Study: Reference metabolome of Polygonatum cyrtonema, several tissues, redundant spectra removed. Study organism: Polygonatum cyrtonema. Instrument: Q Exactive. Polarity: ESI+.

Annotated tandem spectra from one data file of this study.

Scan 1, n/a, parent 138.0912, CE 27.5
79.055:4.50[C6H7+ loss of C2H5NO] 91.055:4.30[C7H7+ loss of CH5NO] 93.070:8.90[C7H9+ loss of CH3NO] 94.066:11.70[C6H8N+ loss of C2H4O]
95.050:4.60[C6H7O+ loss of C2H5N] 95.073:11.10 110.060:5.80[C6H8NO+ loss of C2H4] 110.097:6.20[C7H12N+ loss of CO]
123.068:34.20[C7H9NO+•] 138.091:100.00[precursor]
Assignment: C8H12NO+; most likely C8H11NO as [M+H]+. No structure assigned.

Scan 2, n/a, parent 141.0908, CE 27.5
55.019:26.81[C3H3O+ loss of C5H10O] 55.055:4.70[C4H7+ loss of C4H6O2] 67.055:9.20[C5H7+ loss of C3H6O2] 71.050:3.20
72.081:5.70 81.070:11.00[C6H9+ loss of C2H4O2] 95.086:7.30[C7H11+ loss of CH2O2] 97.065:100.00[C6H9O+ loss of C2H4O]
100.076:3.90 113.023:6.70
Assignment: Composition C8H13O2+; not identified further.
Structure candidates for C8H12O2 [M+H]+, most likely first: CCCC=CC(=O)CC=O (in silico) (0.06); 5-oxooct-6-enal, CC=CC(=O)CCCC=O (0.04); something else (0.90)

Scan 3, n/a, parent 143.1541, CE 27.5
69.034:2.00 72.081:100.00[C4H10N+ loss of C4H9N] 73.085:2.40 84.081:3.60
125.023:2.20 126.128:40.89[C8H16N+ loss of NH3]
Assignment: Composition C8H19N2+; not identified further.

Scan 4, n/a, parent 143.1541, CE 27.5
72.081:100.00[C4H10N+ loss of C4H9N] 73.085:2.20 84.081:3.80 119.019:12.10
120.020:2.40 126.128:43.90[C8H16N+ loss of NH3] 137.029:4.70 143.154:2.40[precursor]
Assignment: Composition C8H19N2+; not identified further.

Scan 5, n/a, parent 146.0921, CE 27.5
55.055:11.10[C4H7+ loss of CH5N3O2] 60.056:20.30 72.081:100.00[C4H10N+ loss of CH2N2O2] 84.045:9.40[C4H6NO+ loss of CH6N2O]
84.081:43.60 86.061:66.89[C4H8NO+ loss of CH4N2O] 87.045:84.52[C4H7O2+ loss of CH5N3] 111.055:8.70[C5H7N2O+ loss of H2O + NH3]
112.112:20.80 146.092:28.20[precursor]
Assignment: C5H12N3O2+; most likely C5H11N3O2 as [M+H]+. No structure assigned. Class: Carboxylic acids and derivatives.
Structure candidates for C5H11N3O2 [M+H]+, most likely first: 4-guanidinobutanoic acid, NC(N)=NCCCC(=O)O (0.43); 4-(hydrazinylmethylideneamino)butanoic acid, NN=CNCCCC(=O)O (0.09); something else (0.48)

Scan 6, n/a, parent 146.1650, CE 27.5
58.066:8.30[C3H8N+ loss of C4H12N2] 72.081:100.00[C4H10N+ loss of C3H10N2] 75.092:2.70[C3H11N2+ loss of C4H9N] 84.081:19.30
86.061:2.30 87.045:2.60 91.055:12.70 112.112:22.20
119.049:13.79 129.139:3.40[C7H17N2+ loss of NH3]
Assignment: [M+H]+ of spermidine (C7H19N3); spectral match. NCCCCNCCCN. Class: Organonitrogen compounds.

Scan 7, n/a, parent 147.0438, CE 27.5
65.039:12.40[C5H5+ loss of C4H2O2] 71.013:2.10 91.055:100.00[C7H7+ loss of C2O2] 92.058:4.60
119.049:92.09[C8H7O+ loss of CO] 120.053:2.60 147.044:30.30[precursor]
Assignment: Composition C9H7O2+; not identified further.

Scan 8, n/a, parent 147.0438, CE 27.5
65.039:11.70[C5H5+ loss of C4H2O2] 91.055:100.00[C7H7+ loss of C2O2] 92.058:4.00 119.049:94.92[C8H7O+ loss of CO]
120.052:5.30 147.044:35.30[precursor]
Assignment: Composition C9H7O2+; not identified further.

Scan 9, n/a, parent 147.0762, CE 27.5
56.050:6.50[C3H6N+ loss of C2H5NO3] 65.039:2.70 84.045:100.00[C4H6NO+ loss of CH5NO2] 84.081:54.98
85.029:2.20[C4H5O2+ loss of CH6N2O] 91.055:21.40 102.055:7.40[C4H8NO2+ loss of CH3NO] 119.049:19.30
130.050:18.40[C5H8NO3+ loss of NH3] 130.086:5.70
Assignment: Level 3: C5H10N2O3 | [M+H]+ | Glutamine or isomer | O=C(O)C(N)CCC(=N)O. Class: Organic acids and derivatives / Carboxylic acids and derivatives.

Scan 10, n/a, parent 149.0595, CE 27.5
65.039:71.58[C5H5+ loss of C4H4O2] 79.055:55.98[C6H7+ loss of C3H2O2] 91.055:17.19[C7H7+ loss of C2H2O2] 93.034:16.15[C6H5O+ loss of C3H4O]
93.070:39.14[C7H9+ loss of C2O2] 103.055:100.00[C8H7+ loss of CH2O2] 107.049:26.60[C7H7O+ loss of C2H2O] 111.044:15.22[C6H7O2+ loss of C3H2]
121.028:73.40[C7H5O2+ loss of C2H4] 121.040:16.61
Assignment: Composition C9H9O2+; not identified further.

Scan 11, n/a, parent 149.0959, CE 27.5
65.039:21.90[C5H5+ loss of C5H8O] 79.055:29.91[C6H7+ loss of C4H6O] 91.055:83.89[C7H7+ loss of C3H6O] 93.070:40.60[C7H9+ loss of C3H4O]
105.070:56.10[C8H9+ loss of C2H4O] 116.062:28.20[C9H8+•] 121.065:25.49[C8H9O+ loss of C2H4] 121.101:50.29[C9H13+ loss of CO]
131.085:33.30[C10H11+ loss of H2O] 149.096:100.00[precursor]
Assignment: Composition C10H13O+; not identified further.

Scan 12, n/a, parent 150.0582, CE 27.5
56.050:100.00[C3H6N+ loss of C2H6O2S] 56.966:5.90 61.011:63.72[C2H5S+ loss of C3H7NO2] 74.024:7.30[C2H4NO2+ loss of C3H8S]
74.061:7.40[C3H8NO+ loss of C2H4OS] 85.029:4.90[C4H5O2+ loss of CH7NS] 87.027:14.40[C4H7S+ loss of CH5NO2] 102.055:20.90[C4H8NO2+ loss of CH4S]
104.053:62.50[C4H10NS+ loss of CH2O2] 133.032:41.99[C5H9O2S+ loss of NH3]
Assignment: Best structure, with high confidence: Methionine, CSCCC(N)C(=O)O (C5H11NO2S, [M+H]+). Class: Carboxylic acids and derivatives.
Structure candidates for C5H11NO2S [M+H]+, most likely first: Methionine, CSCCC(N)C(=O)O (0.92); something else (0.08)

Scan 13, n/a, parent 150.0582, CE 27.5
56.050:100.00[C3H6N+ loss of C2H6O2S] 61.011:63.18[C2H5S+ loss of C3H7NO2] 74.024:7.00[C2H4NO2+ loss of C3H8S] 74.061:8.00[C3H8NO+ loss of C2H4OS]
87.027:14.79[C4H7S+ loss of CH5NO2] 102.055:18.51[C4H8NO2+ loss of CH4S] 104.053:57.71[C4H10NS+ loss of CH2O2] 133.032:38.89[C5H9O2S+ loss of NH3]
145.035:4.10 150.058:4.50[precursor]
Assignment: Best structure, with high confidence: Methionine, CSCCC(N)C(=O)O (C5H11NO2S, [M+H]+). Class: Carboxylic acids and derivatives.
Structure candidates for C5H11NO2S [M+H]+, most likely first: Methionine, CSCCC(N)C(=O)O (0.93); something else (0.07)

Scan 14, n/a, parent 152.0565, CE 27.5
56.965:1.10 70.043:1.00 84.081:0.70 109.051:2.30[C4H5N4+ loss of HNCO]
110.035:11.30[C4H4N3O+ loss of CH2N2] 128.045:5.30 128.986:0.90 134.046:1.40[C5H4N5+ loss of H2O]
135.030:14.90[C5H3N4O+ loss of NH3] 152.057:100.00[precursor]
Assignment: Putatively guanine (C5H5N5O, [M+H]+): Nc1nc(=O)c2[nH]cnc2[nH]1. Belongs to Imidazopyrimidines.

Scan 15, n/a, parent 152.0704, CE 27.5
70.066:17.30[C4H8N+ loss of C4H2O2] 79.055:32.50[C6H7+ loss of C2H3NO2] 106.065:44.31[C7H8N+ loss of CH2O2] 107.049:100.00[C7H7O+ loss of CH3NO]
111.044:22.09[C6H7O2+ loss of C2H3N] 124.039:19.80[C6H6NO2+ loss of C2H4] 124.076:14.60[C7H10NO+ loss of CO] 134.060:27.49[C8H8NO+ loss of H2O]
135.044:61.28[C8H7O2+ loss of NH3] 152.070:68.80[precursor]
Assignment: Composition C8H10NO2+; not identified further.

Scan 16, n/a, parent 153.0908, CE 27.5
55.019:36.21[C3H3O+ loss of C6H10O] 59.050:31.91[C3H7O+ loss of C6H6O] 79.055:59.28[C6H7+ loss of C3H6O2] 91.055:41.89[C7H7+ loss of C2H6O2]
107.086:100.00[C8H11+ loss of CH2O2] 111.044:67.48[C6H7O2+ loss of C3H6] 123.081:32.59[C8H11O+ loss of CH2O] 125.096:41.70[C8H13O+ loss of CO]
135.080:75.20[C9H11O+ loss of H2O] 153.091:36.50[precursor]
Assignment: Composition C9H13O2+; not identified further.

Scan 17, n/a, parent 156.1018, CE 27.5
56.050:5.40[C3H6N+ loss of C5H8O2] 70.959:20.40 72.938:13.40 84.081:100.00[C5H10N+ loss of C3H4O2]
88.969:4.80 110.097:3.90 111.985:7.70 132.958:20.50
150.969:39.79 156.102:17.60[precursor]
Assignment: Composition C8H14NO2+; not identified further.

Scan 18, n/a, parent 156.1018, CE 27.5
56.050:5.40[C3H6N+ loss of C5H8O2] 70.959:20.40 72.938:13.40 84.081:100.00[C5H10N+ loss of C3H4O2]
88.969:4.80 110.097:3.90 111.985:7.70 132.958:20.50
150.969:39.79 156.102:17.60[precursor]
Assignment: Composition C8H14NO2+; not identified further.

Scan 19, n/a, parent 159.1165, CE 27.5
72.081:7.70 91.055:18.40[C7H7+ loss of C5H8] 105.070:15.30[C8H9+ loss of C4H6] 115.054:4.90[C9H7+ loss of C3H8]
117.070:50.68[C9H9+ loss of C3H6] 129.070:10.40[C10H9+ loss of C2H6] 130.078:14.40[C10H10+•] 131.085:85.40[C10H11+ loss of C2H4]
144.093:9.60[C11H12+•] 159.117:100.00[precursor]
Assignment: Composition C12H15+; not identified further.

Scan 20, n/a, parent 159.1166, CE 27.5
72.081:15.00 91.055:20.30[C7H7+ loss of C5H8] 105.070:15.70[C8H9+ loss of C4H6] 117.070:56.79[C9H9+ loss of C3H6]
129.070:10.90[C10H9+ loss of C2H6] 130.078:17.00[C10H10+•] 131.085:93.02[C10H11+ loss of C2H4] 141.018:8.70
144.093:10.40[C11H12+•] 159.117:100.00[precursor]
Assignment: Composition C12H15+; not identified further.

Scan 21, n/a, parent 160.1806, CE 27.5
72.081:100.00[C4H10N+ loss of C4H12N2] 89.108:2.00 126.128:14.29 160.181:3.40[precursor]
Assignment: Composition C8H22N3+; not identified further. Class: Organonitrogen compounds.

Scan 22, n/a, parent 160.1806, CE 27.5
72.081:100.00[C4H10N+ loss of C4H12N2] 126.128:12.60 160.181:2.90[precursor]
Assignment: Composition C8H22N3+; not identified further. Class: Organonitrogen compounds.

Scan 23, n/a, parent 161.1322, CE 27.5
67.055:24.40[C5H7+ loss of C7H10] 79.055:37.21[C6H7+ loss of C6H10] 81.070:32.59[C6H9+ loss of C6H8] 91.055:46.70[C7H7+ loss of C5H10]
93.070:13.60[C7H9+ loss of C5H8] 95.086:13.70[C7H11+ loss of C5H6] 105.070:45.51[C8H9+ loss of C4H8] 119.086:49.61[C9H11+ loss of C3H6]
133.101:42.31[C10H13+ loss of C2H4] 161.132:100.00[precursor]
Assignment: Composition C12H17+; not identified further.

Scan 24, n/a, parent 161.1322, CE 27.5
67.055:16.89[C5H7+ loss of C7H10] 79.055:19.60[C6H7+ loss of C6H10] 81.070:24.19[C6H9+ loss of C6H8] 91.055:59.28[C7H7+ loss of C5H10]
93.070:20.30[C7H9+ loss of C5H8] 95.086:9.40[C7H11+ loss of C5H6] 105.070:83.40[C8H9+ loss of C4H8] 119.086:100.00[C9H11+ loss of C3H6]
133.101:61.62[C10H13+ loss of C2H4] 161.132:83.89[precursor]
Assignment: Composition C12H17+; not identified further.

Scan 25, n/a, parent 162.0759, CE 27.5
56.050:18.51[C3H6N+ loss of C3H6O4] 74.061:3.90 84.045:100.00[C4H6NO+ loss of C2H6O3] 85.029:4.00[C4H5O2+ loss of C2H7NO2]
116.071:36.11[C5H10NO2+ loss of CH2O2] 120.020:9.40 121.016:6.70 130.050:14.70[C5H8NO3+ loss of CH4O]
138.030:5.00 145.049:4.80[C6H9O4+ loss of NH3]
Assignment: Formula C6H11NO4, ion [M+H]+. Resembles Glutamic acid gamma methyl ester (O(C)C(=O)CCC(N)C(=O)O) but not peak for peak; possibly an isomer.

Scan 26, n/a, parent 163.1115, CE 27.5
79.055:93.92[C6H7+ loss of C5H8O] 81.070:55.30[C6H9+ loss of C5H6O] 93.070:98.74[C7H9+ loss of C4H6O] 95.050:56.82[C6H7O+ loss of C5H8]
95.086:49.52[C7H11+ loss of C4H4O] 107.086:100.00[C8H11+ loss of C3H4O] 121.101:88.72[C9H13+ loss of C2H2O] 133.028:77.45
135.044:87.83 163.112:65.62[precursor]
Assignment: Composition C11H15O+; not identified further.

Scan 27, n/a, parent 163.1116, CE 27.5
69.034:16.70[C4H5O+ loss of C7H10] 79.055:14.79[C6H7+ loss of C5H8O] 91.055:20.00[C7H7+ loss of C4H8O] 93.070:64.79[C7H9+ loss of C4H6O]
105.070:15.30[C8H9+ loss of C3H6O] 107.049:12.30[C7H7O+ loss of C4H8] 107.086:30.49[C8H11+ loss of C3H4O] 135.044:15.10
145.101:38.40[C11H13+ loss of H2O] 163.112:100.00[precursor]
Assignment: Composition C11H15O+; not identified further.

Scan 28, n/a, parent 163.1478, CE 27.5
79.055:100.00[C6H7+ loss of C6H12] 81.070:57.27[C6H9+ loss of C6H10] 93.070:92.80[C7H9+ loss of C5H10] 95.050:52.41
95.086:51.57[C7H11+ loss of C5H8] 107.086:91.96[C8H11+ loss of C4H8] 121.101:87.62[C9H13+ loss of C3H6] 133.028:73.92
135.044:80.77 163.148:56.71[precursor]
Assignment: Composition C12H19+; not identified further.

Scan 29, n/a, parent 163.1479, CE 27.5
67.055:40.09[C5H7+ loss of C7H12] 79.055:89.80[C6H7+ loss of C6H12] 81.070:62.19[C6H9+ loss of C6H10] 93.070:85.81[C7H9+ loss of C5H10]
95.086:63.25[C7H11+ loss of C5H8] 107.086:69.40[C8H11+ loss of C4H8] 121.101:100.00[C9H13+ loss of C3H6] 133.028:32.53
135.044:33.50 163.148:64.01[precursor]
Assignment: Composition C12H19+; not identified further.

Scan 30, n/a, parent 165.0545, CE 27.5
91.055:29.00[C7H7+ loss of C2H2O3] 119.049:57.71[C8H7O+ loss of CH2O2] 147.044:100.00[C9H7O2+ loss of H2O] 148.047:2.80
Assignment: Putatively p-coumaric acid (C9H8O3, [M+H]+): C(=O)(O)C=Cc1ccc(O)cc1 The isomer 3-hydroxycinnamic acid (O=C(O)C=Cc1cccc(O)c1) fits about as well. Class: Phenylpropanoids and polyketides / Cinnamic acids and derivatives.

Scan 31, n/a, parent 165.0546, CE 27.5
91.055:31.59[C7H7+ loss of C2H2O3] 95.050:3.50[C6H7O+ loss of C3H2O2] 119.049:57.42[C8H7O+ loss of CH2O2] 120.081:4.50
123.044:3.10[C7H7O2+ loss of C2H2O] 147.044:100.00[C9H7O2+ loss of H2O] 148.047:3.30
Assignment: C9H8O3, seen as [M+H]+. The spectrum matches p-coumaric acid, O=C(O)C=Cc1ccc(O)cc1 (MSI level 2). Alternative with the same formula: 3-hydroxycinnamic acid (O=C(O)C=Cc1cccc(O)c1). Compound class: Cinnamic acids and derivatives.

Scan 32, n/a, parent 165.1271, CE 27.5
67.055:44.09[C5H7+ loss of C6H10O] 81.070:77.10[C6H9+ loss of C5H8O] 91.055:53.81[C7H7+ loss of C4H10O] 93.070:40.41[C7H9+ loss of C4H8O]
105.070:67.48[C8H9+ loss of C3H8O] 119.086:55.81[C9H11+ loss of C2H6O] 121.101:58.79[C9H13+ loss of C2H4O] 147.044:42.41
147.117:100.00[C11H15+ loss of H2O] 165.127:79.98[precursor]
Assignment: Composition C11H17O+; not identified further. Class: Organooxygen compounds.

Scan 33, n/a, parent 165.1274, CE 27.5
67.055:46.09[C5H7+ loss of C6H10O] 81.070:88.28[C6H9+ loss of C5H8O] 91.055:64.40[C7H7+ loss of C4H10O] 93.070:44.51[C7H9+ loss of C4H8O]
105.070:78.32[C8H9+ loss of C3H8O] 119.086:62.40[C9H11+ loss of C2H6O] 121.101:68.31[C9H13+ loss of C2H4O] 147.044:54.30
147.117:100.00[C11H15+ loss of H2O] 165.127:87.79[precursor]
Assignment: Precursor ion composition C11H17O+; no structure assigned.

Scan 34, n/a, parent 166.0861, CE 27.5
93.070:2.70[C7H9+ loss of C2H3NO2] 103.055:11.30[C8H7+ loss of CH5NO2] 107.049:2.20[C7H7O+ loss of C2H5NO] 120.081:100.00[C8H10N+ loss of CH2O2]
121.084:3.00 131.049:2.20[C9H7O+ loss of H2O + NH3] 166.086:3.10[precursor]
Assignment: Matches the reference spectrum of Phenylalanine. Formula C9H11NO2, ion [M+H]+, structure NC(Cc1ccccc1)C(=O)O. Belongs to Organic acids and derivatives > Carboxylic acids and derivatives.

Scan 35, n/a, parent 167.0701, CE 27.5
79.055:18.10[C6H7+ loss of C3H4O3] 81.070:5.30[C6H9+ loss of C3H2O3] 91.055:14.40[C7H7+ loss of C2H4O3] 93.070:21.80[C7H9+ loss of C2H2O3]
95.050:6.90[C6H7O+ loss of C3H4O2] 107.086:4.30 109.076:5.50 121.065:15.30[C8H9O+ loss of CH2O2]
150.102:5.30 167.070:100.00[precursor]
Assignment: Precursor ion composition C9H11O3+; no structure assigned.

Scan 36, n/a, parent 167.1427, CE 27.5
55.055:68.80[C4H7+ loss of C7H12O] 56.966:72.80 67.055:57.81[C5H7+ loss of C6H12O] 69.071:100.00[C5H9+ loss of C6H10O]
81.070:78.71[C6H9+ loss of C5H10O] 83.086:81.88[C6H11+ loss of C5H8O] 93.070:66.31[C7H9+ loss of C4H10O] 107.086:63.72[C8H11+ loss of C3H8O]
149.132:78.08[C11H17+ loss of H2O] 167.143:57.81[precursor]
Assignment: Composition C11H19O+; not identified further.

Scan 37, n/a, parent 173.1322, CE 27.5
55.055:12.60[C4H7+ loss of C9H10] 83.050:11.80 91.055:17.40[C7H7+ loss of C6H10] 105.070:11.00[C8H9+ loss of C5H8]
111.044:10.50 117.070:15.41[C9H9+ loss of C4H8] 131.085:100.00[C10H11+ loss of C3H6] 145.101:18.80[C11H13+ loss of C2H4]
155.070:10.50 173.132:64.99[precursor]
Assignment: Composition C13H17+; not identified further.

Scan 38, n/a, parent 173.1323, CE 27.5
55.055:10.20[C4H7+ loss of C9H10] 83.050:10.80 91.055:17.70[C7H7+ loss of C6H10] 101.060:8.10
105.070:10.00[C8H9+ loss of C5H8] 111.044:9.80 117.070:16.70[C9H9+ loss of C4H8] 131.085:100.00[C10H11+ loss of C3H6]
145.101:19.20[C11H13+ loss of C2H4] 173.132:71.48[precursor]
Assignment: Composition C13H17+; not identified further.
